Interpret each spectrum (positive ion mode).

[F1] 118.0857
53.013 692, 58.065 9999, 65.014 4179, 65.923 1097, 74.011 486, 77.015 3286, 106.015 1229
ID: Ion formula C5H12NO2+; adduct and structure open. Retention time: 0.4 min.
Peaks:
- 58.065 = C3H8N+ (C2H4O2 lost)

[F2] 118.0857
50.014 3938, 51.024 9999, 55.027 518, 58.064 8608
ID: Ion formula C5H12NO2+; adduct and structure open. Retention time: 1.2 min.
Peaks:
- 51.024 = C4H3+ (CH9NO2 lost)
- 58.064 = C3H8N+ (C2H4O2 lost)

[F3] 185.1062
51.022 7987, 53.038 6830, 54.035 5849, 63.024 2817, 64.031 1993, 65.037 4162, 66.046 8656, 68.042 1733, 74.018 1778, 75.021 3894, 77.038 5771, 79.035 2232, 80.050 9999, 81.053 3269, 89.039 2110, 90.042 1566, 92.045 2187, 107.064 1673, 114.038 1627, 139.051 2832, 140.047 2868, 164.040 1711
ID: Likely formula C12H12N2 ([M+H]+, ion C12H13N2+). Retention time: 1.8 min.
Peaks:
- 51.022 = C4H3+
- 53.038 = C4H5+
- 54.035 = C3H4N+
- 63.024 = C5H3+
- 65.037 = C5H5+
- 77.038 = C6H5+
- 80.050 = C5H6N+
- 89.039 = C7H5+ (C5H8N2 lost)

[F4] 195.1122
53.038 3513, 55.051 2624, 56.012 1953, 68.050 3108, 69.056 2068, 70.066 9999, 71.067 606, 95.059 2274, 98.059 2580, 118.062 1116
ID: Ion formula C10H15N2O2+; adduct and structure open. Retention time: 0.9 min.
Peaks:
- 53.038 = C4H5+
- 56.012 = C2H2NO+
- 68.050 = C4H6N+
- 70.066 = C4H8N+
- 95.059 = C5H7N2+
- 98.059 = C5H8NO+ (C5H7NO lost)

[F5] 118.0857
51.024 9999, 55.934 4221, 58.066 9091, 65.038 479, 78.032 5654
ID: Ion formula C5H12NO2+; adduct and structure open. Retention time: 1.3 min.
Peaks:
- 51.024 = C4H3+ (CH9NO2 lost)
- 58.066 = C3H8N+ (C2H4O2 lost)
- 65.038 = C5H5+ (2 H2O + NH3 lost)

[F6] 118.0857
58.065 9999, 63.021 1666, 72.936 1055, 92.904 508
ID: Ion formula C5H12NO2+; adduct and structure open. Retention time: 0.1 min.
Peaks:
- 58.065 = C3H8N+ (C2H4O2 lost)

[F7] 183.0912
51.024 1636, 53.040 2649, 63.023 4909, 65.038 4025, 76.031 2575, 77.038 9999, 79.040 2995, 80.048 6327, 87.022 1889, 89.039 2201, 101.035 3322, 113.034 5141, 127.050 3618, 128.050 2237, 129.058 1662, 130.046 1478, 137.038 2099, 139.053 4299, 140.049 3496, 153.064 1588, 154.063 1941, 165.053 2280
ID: Likely formula C12H10N2 ([M+H]+, ion C12H11N2+). Retention time: 1.7 min.
Peaks:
- 51.024 = C4H3+
- 53.040 = C4H5+
- 63.023 = C5H3+
- 65.038 = C5H5+
- 77.038 = C6H5+
- 80.048 = C5H6N+
- 89.039 = C7H5+ (C5H6N2 lost)
- 128.050 = C9H6N+ (C3H5N lost)
- 139.053 = C11H7+ (CH4N2 lost)
- 140.049 = C10H6N+ (C2H5N lost)
- 154.063 = C11H8N+ (CH3N lost)
Ranked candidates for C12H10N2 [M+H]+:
- 5,10-dihydrophenazine, c1ccc2c(c1)Nc1ccccc1N2 (15%)
- not listed (85%)

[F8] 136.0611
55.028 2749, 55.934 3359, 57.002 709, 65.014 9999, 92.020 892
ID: Ion formula C5H6N5+; adduct and structure open. Retention time: 0.4 min.
Peaks:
- 55.028 = C2H3N2+ (C3H3N3 lost)
- 65.014 = C3HN2+ (C2H5N3 lost)

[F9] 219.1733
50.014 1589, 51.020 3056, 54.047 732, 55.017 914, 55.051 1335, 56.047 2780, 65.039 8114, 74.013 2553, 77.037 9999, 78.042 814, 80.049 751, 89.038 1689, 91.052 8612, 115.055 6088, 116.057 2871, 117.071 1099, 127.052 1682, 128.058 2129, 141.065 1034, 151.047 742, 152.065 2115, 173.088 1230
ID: Ion formula C15H23O+; adduct and structure open. Retention time: 1.8 min.
Peaks:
- 55.017 = C3H3O+
- 65.039 = C5H5+
- 77.037 = C6H5+
- 89.038 = C7H5+
- 91.052 = C7H7+
- 115.055 = C9H7+
- 117.071 = C9H9+

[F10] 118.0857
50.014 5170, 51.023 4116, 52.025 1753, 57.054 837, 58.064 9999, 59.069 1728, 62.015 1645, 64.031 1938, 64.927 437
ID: Ion formula C5H12NO2+; adduct and structure open. Retention time: 1.2 min.
Peaks:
- 51.023 = C4H3+ (CH9NO2 lost)
- 58.064 = C3H8N+ (C2H4O2 lost)

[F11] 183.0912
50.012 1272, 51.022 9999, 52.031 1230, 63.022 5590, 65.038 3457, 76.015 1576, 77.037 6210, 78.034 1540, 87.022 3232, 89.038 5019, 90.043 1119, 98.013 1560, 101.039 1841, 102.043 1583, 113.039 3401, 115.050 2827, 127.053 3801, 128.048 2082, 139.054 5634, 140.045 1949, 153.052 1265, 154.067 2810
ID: Ion formula C12H11N2+; adduct and structure open. Retention time: 1.7 min.
Peaks:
- 51.022 = C4H3+
- 63.022 = C5H3+
- 65.038 = C5H5+
- 77.037 = C6H5+
- 78.034 = C5H4N+
- 89.038 = C7H5+ (C5H6N2 lost)
- 101.039 = C8H5+ (C4H6N2 lost)
- 113.039 = C9H5+ (C3H6N2 lost)
- 127.053 = C10H7+ (C2H4N2 lost)
- 128.048 = C9H6N+ (C3H5N lost)
- 139.054 = C11H7+ (CH4N2 lost)

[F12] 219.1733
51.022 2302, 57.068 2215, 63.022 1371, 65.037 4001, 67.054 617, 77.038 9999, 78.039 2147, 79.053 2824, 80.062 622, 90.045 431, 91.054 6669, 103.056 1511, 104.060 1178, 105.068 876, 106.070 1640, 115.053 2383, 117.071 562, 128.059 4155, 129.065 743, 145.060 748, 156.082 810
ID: Ion formula C15H23O+; adduct and structure open. Retention time: 1.7 min.
Peaks:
- 51.022 = C4H3+
- 57.068 = C4H9+
- 63.022 = C5H3+
- 65.037 = C5H5+
- 67.054 = C5H7+
- 77.038 = C6H5+
- 79.053 = C6H7+
- 91.054 = C7H7+
- 115.053 = C9H7+

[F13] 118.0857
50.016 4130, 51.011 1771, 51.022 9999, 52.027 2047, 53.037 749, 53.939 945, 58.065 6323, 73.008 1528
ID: Ion formula C5H12NO2+; adduct and structure open. Retention time: 1.1 min.
Peaks:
- 51.022 = C4H3+ (CH9NO2 lost)
- 53.037 = C4H5+ (CH7NO2 lost)
- 58.065 = C3H8N+ (C2H4O2 lost)

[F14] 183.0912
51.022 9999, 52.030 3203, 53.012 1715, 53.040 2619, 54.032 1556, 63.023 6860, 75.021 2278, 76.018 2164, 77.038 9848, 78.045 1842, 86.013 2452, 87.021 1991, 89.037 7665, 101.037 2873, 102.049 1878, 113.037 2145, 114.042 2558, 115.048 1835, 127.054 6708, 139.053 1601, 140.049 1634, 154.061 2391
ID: Likely formula C12H10N2 ([M+H]+, ion C12H11N2+). Retention time: 1.7 min.
Peaks:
- 51.022 = C4H3+
- 53.012 = C2HN2+
- 53.040 = C4H5+
- 54.032 = C3H4N+
- 63.023 = C5H3+
- 77.038 = C6H5+
- 89.037 = C7H5+ (C5H6N2 lost)
- 101.037 = C8H5+ (C4H6N2 lost)
- 113.037 = C9H5+ (C3H6N2 lost)
- 127.054 = C10H7+ (C2H4N2 lost)
- 139.053 = C11H7+ (CH4N2 lost)
- 140.049 = C10H6N+ (C2H5N lost)
Ranked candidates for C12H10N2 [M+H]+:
- 5,10-dihydrophenazine, c1ccc2c(c1)Nc1ccccc1N2 (7%)
- 9H-carbazol-3-amine, Nc1ccc2[nH]c3ccccc3c2c1 (5%)
- not listed (88%)

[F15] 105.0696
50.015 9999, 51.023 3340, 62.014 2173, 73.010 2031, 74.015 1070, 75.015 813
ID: Ion formula C8H9+; adduct and structure open. Retention time: 1.4 min.
Peaks:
- 51.023 = C4H3+ (C4H6 lost)

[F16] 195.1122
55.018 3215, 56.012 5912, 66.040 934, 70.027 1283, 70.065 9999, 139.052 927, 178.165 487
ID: Ion formula C10H15N2O2+; adduct and structure open. Retention time: 0.9 min.
Peaks:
- 55.018 = C3H3O+
- 56.012 = C2H2NO+
- 70.027 = C3H4NO+
- 70.065 = C4H8N+
Ranked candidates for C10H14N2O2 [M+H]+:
- O=C1C2CCCN2C(=O)C2CCCN12 (27%)
- N-tert-butyl-1-(1-oxidopyridin-1-ium-4-yl)methanimine oxide, CC(C)(C)[N+](=O)C=C1C=CN([O-])C=C1 (4%)
- not listed (69%)

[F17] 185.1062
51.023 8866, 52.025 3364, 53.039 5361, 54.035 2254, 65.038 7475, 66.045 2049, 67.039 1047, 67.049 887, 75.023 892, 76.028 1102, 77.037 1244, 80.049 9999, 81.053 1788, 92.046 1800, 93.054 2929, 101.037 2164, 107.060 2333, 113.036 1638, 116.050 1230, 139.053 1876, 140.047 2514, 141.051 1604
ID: Likely formula C12H12N2 ([M+H]+, ion C12H13N2+). Retention time: 1.8 min.
Peaks:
- 51.023 = C4H3+
- 53.039 = C4H5+
- 54.035 = C3H4N+
- 65.038 = C5H5+
- 77.037 = C6H5+
- 80.049 = C5H6N+
- 101.037 = C8H5+ (C4H8N2 lost)
- 107.060 = C6H7N2+ (C6H6 lost)
- 116.050 = C8H6N+ (C4H7N lost)
- 139.053 = C11H7+ (CH6N2 lost)

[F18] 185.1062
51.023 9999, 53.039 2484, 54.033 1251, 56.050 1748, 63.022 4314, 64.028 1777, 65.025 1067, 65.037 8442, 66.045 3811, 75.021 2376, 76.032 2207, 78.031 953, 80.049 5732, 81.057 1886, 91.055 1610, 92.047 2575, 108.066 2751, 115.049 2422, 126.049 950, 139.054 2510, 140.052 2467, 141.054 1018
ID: Likely formula C12H12N2 ([M+H]+, ion C12H13N2+). Retention time: 1.8 min.
Peaks:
- 51.023 = C4H3+
- 53.039 = C4H5+
- 54.033 = C3H4N+
- 56.050 = C3H6N+
- 63.022 = C5H3+
- 65.037 = C5H5+
- 80.049 = C5H6N+
- 91.055 = C7H7+ (C5H6N2 lost)
- 139.054 = C11H7+ (CH6N2 lost)
Ranked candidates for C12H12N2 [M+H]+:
- N-Phenyl-1,4-benzenediamine, Nc1ccc(Nc2ccccc2)cc1 (21%)
- 2-N-phenylbenzene-1,2-diamine, Nc1ccccc1Nc1ccccc1 (4%)
- not listed (75%)

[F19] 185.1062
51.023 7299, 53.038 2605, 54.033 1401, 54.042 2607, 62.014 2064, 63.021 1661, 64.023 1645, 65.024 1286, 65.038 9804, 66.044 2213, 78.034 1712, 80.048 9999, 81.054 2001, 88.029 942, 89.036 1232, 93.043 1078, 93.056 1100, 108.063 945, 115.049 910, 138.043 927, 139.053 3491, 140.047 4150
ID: Likely formula C12H12N2 ([M+H]+, ion C12H13N2+). Retention time: 1.8 min.
Peaks:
- 51.023 = C4H3+
- 53.038 = C4H5+
- 54.033 = C3H4N+
- 63.021 = C5H3+
- 65.038 = C5H5+
- 78.034 = C5H4N+
- 80.048 = C5H6N+
- 93.043 = C5H5N2+ (C7H8 lost)
- 139.053 = C11H7+ (CH6N2 lost)

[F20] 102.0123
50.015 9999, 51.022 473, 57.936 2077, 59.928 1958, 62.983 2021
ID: No confident match or formula. Retention time: 0.2 min.

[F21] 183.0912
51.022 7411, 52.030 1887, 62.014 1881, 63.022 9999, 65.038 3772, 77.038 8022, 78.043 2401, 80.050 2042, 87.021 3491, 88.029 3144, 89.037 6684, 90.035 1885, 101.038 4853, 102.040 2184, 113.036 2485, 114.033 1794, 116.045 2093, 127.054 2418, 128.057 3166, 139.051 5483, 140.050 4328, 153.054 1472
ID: Ion formula C12H11N2+; adduct and structure open. Retention time: 1.7 min.
Peaks:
- 51.022 = C4H3+
- 63.022 = C5H3+
- 65.038 = C5H5+
- 77.038 = C6H5+
- 80.050 = C5H6N+
- 89.037 = C7H5+ (C5H6N2 lost)
- 90.035 = C6H4N+ (C6H7N lost)
- 101.038 = C8H5+ (C4H6N2 lost)
- 127.054 = C10H7+ (C2H4N2 lost)
- 140.050 = C10H6N+ (C2H5N lost)

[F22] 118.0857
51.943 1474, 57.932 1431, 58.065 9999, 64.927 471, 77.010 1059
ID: Ion formula C5H12NO2+; adduct and structure open. Retention time: 0.7 min.
Peaks:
- 58.065 = C3H8N+ (C2H4O2 lost)

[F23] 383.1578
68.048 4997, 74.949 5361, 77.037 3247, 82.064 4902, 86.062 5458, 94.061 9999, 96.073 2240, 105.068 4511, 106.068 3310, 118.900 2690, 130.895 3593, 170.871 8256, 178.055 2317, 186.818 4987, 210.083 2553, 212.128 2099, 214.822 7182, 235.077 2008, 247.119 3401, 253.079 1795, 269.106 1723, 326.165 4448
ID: Unknown. Retention time: 1.4 min.

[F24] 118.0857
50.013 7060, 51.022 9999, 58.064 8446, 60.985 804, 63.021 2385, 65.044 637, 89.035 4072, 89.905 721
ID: Ion formula C5H12NO2+; adduct and structure open. Retention time: 1.4 min.
Peaks:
- 51.022 = C4H3+ (CH9NO2 lost)
- 58.064 = C3H8N+ (C2H4O2 lost)

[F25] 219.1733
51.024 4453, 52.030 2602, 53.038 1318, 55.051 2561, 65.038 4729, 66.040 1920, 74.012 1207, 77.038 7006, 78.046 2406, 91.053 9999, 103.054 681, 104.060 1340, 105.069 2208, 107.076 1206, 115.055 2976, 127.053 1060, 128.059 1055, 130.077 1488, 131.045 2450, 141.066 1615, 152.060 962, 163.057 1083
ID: Ion formula C15H23O+; adduct and structure open. Retention time: 1.8 min.
Peaks:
- 51.024 = C4H3+
- 53.038 = C4H5+
- 65.038 = C5H5+
- 77.038 = C6H5+
- 91.053 = C7H7+
- 103.054 = C8H7+
- 105.069 = C8H9+
- 115.055 = C9H7+

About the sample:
Sample origin: Antarctic bacteria
Mass spectrometer: Agilent QTOF
Title: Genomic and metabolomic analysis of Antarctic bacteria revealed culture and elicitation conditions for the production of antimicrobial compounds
Keywords: Metabolome, Antarctic, Bacteria
